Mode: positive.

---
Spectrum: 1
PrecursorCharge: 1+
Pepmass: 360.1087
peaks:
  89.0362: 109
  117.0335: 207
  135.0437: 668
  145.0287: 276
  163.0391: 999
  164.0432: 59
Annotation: The ion is C18H18NO7+. Likely class: Carboxylic acids and derivatives. Retention 123 s.
Peak formulas, by exact mass: 117.0335 C8H5O+; 135.0437 C8H7O2+; 145.0287 C9H5O2+; 163.0391 C9H7O3+

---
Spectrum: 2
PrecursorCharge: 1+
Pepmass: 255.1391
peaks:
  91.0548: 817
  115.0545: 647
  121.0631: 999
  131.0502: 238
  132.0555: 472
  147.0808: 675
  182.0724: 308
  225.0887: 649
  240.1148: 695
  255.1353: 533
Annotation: The ion is C17H19O2+. Retention 195 s.
Peak formulas, by exact mass: 91.0548 C7H7+; 115.0545 C9H7+; 121.0631 C8H9O+; 131.0502 C9H7O+; 147.0808 C10H11O+; 225.0887 C15H13O2+; 255.1353 precursor

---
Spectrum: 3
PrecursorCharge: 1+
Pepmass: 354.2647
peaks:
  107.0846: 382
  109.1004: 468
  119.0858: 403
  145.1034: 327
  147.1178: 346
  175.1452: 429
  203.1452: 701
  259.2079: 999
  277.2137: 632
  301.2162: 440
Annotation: Likely formula C20H32O4 ([M+NH4]+, ion C20H36NO4+). Retention 208 s.
Peak formulas, by exact mass: 107.0846 C8H11+; 109.1004 C8H13+; 119.0858 C9H11+; 147.1178 C11H15+; 259.2079 C18H27O+; 277.2137 C18H29O2+; 301.2162 C20H29O2+

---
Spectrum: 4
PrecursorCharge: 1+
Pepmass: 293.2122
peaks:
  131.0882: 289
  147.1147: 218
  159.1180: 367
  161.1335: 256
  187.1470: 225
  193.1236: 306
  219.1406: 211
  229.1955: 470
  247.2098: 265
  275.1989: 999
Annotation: The ion is C18H29O3+. Retention 210 s.
Peak formulas, by exact mass: 159.1180 C12H15+; 161.1335 C12H17+; 187.1470 C14H19+; 193.1236 C12H17O2+; 219.1406 C14H19O2+; 229.1955 C17H25+; 275.1989 C18H27O2+

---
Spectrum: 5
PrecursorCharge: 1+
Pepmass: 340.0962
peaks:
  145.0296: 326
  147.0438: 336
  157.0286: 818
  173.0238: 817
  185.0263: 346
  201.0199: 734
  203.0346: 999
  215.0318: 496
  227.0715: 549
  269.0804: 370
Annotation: The ion is C16H19ClNO5+. Likely class: Coumarins and derivatives. Retention 181 s.
Peak formulas, by exact mass: 145.0296 C9H5O2+; 147.0438 C9H7O2+; 203.0346 C11H7O4+; 227.0715 C14H11O3+

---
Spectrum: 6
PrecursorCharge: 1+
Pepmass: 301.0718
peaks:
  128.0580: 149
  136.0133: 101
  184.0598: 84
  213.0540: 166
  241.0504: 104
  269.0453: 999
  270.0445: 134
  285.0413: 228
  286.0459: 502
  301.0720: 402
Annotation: The ion is C16H13O6+. Retention 173 s.
Peak formulas, by exact mass: 213.0540 C13H9O3+; 241.0504 C14H9O4+; 269.0453 C15H9O5+; 285.0413 C15H9O6+; 301.0720 precursor

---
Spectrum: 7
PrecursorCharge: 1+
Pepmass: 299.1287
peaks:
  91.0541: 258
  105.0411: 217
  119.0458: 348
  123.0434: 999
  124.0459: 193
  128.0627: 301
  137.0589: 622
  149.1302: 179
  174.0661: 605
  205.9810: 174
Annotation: The ion is C18H19O4+. Retention 167 s.
Peak formulas, by exact mass: 91.0541 C7H7+; 123.0434 C7H7O2+; 137.0589 C8H9O2+

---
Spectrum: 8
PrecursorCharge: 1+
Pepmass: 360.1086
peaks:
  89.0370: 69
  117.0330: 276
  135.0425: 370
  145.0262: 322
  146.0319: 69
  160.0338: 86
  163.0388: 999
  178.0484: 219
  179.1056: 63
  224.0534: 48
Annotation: Likely formula C18H17NO7 ([M+H]+, ion C18H18NO7+). Likely class: Carboxylic acids and derivatives. Retention 117 s.
Peak formulas, by exact mass: 89.0370 C7H5+; 117.0330 C8H5O+; 135.0425 C8H7O2+; 163.0388 C9H7O3+; 178.0484 C9H8NO3+; 224.0534 C10H10NO5+
Possible structures for C18H17NO7 [M+H]+ (probability): Clovamide, O=C(C=Cc1ccc(O)c(O)c1)NC(Cc1ccc(O)c(O)c1)C(=O)O: 30%; not listed: 70%

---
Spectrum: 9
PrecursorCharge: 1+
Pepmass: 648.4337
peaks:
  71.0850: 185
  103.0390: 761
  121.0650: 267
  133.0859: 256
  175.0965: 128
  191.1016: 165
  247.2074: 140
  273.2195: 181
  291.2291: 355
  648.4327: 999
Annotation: Likely formula C33H58O11 ([M+NH4]+, ion C33H62NO11+). Retention 248 s.
Peak formulas, by exact mass: 71.0850 C5H11+; 103.0390 C4H7O3+; 121.0650 C8H9O+; 133.0859 C6H13O3+; 175.0965 C8H15O4+; 247.2074 C17H27O+; 273.2195 C19H29O+; 291.2291 C19H31O2+; 648.4327 precursor
Possible structures for C33H58O11 [M+NH4]+ (probability): CCCCCCCCCc1ccc(OCCOCCOCCOCCOCCOCCOCCOCCOCC(=O)O)cc1 (in silico): 19%; CCC(C)CCC(CC)c1ccc(OCCOCCOCCOCCOCCOCCOCCOCCOCC(=O)O)cc1: 5%; not listed: 76%

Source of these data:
Acquired on: Maxis II HD Bruker q-TOF
Study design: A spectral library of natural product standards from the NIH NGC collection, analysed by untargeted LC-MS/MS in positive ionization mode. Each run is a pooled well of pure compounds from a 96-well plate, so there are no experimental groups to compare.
Sample metadata: material: 2-(3-hexyl-4-methyl-2,5-dioxopyrrol-1-yl)-3-hydroxybutanoic acid; run type: standard
Project: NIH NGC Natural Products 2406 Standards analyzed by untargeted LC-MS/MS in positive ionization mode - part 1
